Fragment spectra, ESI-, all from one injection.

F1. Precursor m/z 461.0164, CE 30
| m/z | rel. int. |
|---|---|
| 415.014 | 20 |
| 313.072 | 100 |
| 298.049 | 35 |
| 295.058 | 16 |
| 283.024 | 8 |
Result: Composition C18H14NaO11S-; not identified further. This ion alone may not settle the call. Retention time: 4.8 min.

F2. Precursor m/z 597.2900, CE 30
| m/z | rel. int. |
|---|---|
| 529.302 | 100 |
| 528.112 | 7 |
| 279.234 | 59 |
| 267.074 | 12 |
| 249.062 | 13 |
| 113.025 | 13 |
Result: Composition C28H46NaO12-; not identified further. This ion alone may not settle the call. Retention time: 6.8 min.

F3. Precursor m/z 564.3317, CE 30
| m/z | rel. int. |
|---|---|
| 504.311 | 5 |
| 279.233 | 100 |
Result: Likely formula C26H50NO7P ([M+HCOO]-, ion C27H51NO9P-). Likely class: Glycerophospholipids. Retention time: 6.9 min.

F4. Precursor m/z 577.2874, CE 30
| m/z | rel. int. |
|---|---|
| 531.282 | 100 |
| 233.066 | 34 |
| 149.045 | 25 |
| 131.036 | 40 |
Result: Composition C27H45O13-; not identified further. Retention time: 4.8 min.

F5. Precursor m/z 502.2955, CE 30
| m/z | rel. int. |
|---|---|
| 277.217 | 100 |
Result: Likely formula C25H46NO7P ([M-H]-, ion C25H45NO7P-). Likely class: Glycerophospholipids. Retention time: 6.5 min.
Possible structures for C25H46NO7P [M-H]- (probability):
  CCC=CCC=CCC=CCCCCCCCC(=O)OCC(O)COP(=O)(O)OCCN(C)C (0.43)
  not listed (0.57)

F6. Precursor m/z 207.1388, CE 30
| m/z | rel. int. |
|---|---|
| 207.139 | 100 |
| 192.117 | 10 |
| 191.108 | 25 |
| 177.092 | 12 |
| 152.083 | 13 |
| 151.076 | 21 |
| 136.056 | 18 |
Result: Composition C13H19O2-; not identified further. Retention time: 4.8 min.
Possible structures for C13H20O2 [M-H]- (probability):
  2-methoxy-4-methyl-3-pentylphenol, CCCCCc1c(C)ccc(O)c1OC (0.08)
  COc1c(C(C)C)ccc(C(C)C)c1O (in silico) (0.03)
  not listed (0.89)

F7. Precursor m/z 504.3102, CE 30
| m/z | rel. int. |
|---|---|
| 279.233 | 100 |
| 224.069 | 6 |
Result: Likely formula C25H48NO7P ([M-H]-, ion C25H47NO7P-). Likely class: Glycerophospholipids. Retention time: 7.0 min.
Possible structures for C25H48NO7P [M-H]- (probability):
  CCCCCC=CCC=CCCCCCCCC(=O)OCC(O)COP(=O)(O)OCCN(C)C (in silico) (0.13)
  CCCCCC=CCC=CCCCCCCCC(=O)OC(CO)COP(=O)(O)OCCN(C)C (0.13)
  not listed (0.74)

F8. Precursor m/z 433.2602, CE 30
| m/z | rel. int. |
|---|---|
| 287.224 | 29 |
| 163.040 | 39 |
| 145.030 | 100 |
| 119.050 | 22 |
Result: Composition C25H37O6-; not identified further. Retention time: 5.8 min.

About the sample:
Organism or sample type: Ipomoea batatas
Acquired on: Shimadzu LCMS-9030
Method: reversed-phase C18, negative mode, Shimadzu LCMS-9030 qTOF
Strain: Atacama
Material: leaves
Extract: 80% methanol
Run details: chromatography: Reversed phase; Shim pack Velox C18 (100 x 2.1 mm, 2.7 um)
Data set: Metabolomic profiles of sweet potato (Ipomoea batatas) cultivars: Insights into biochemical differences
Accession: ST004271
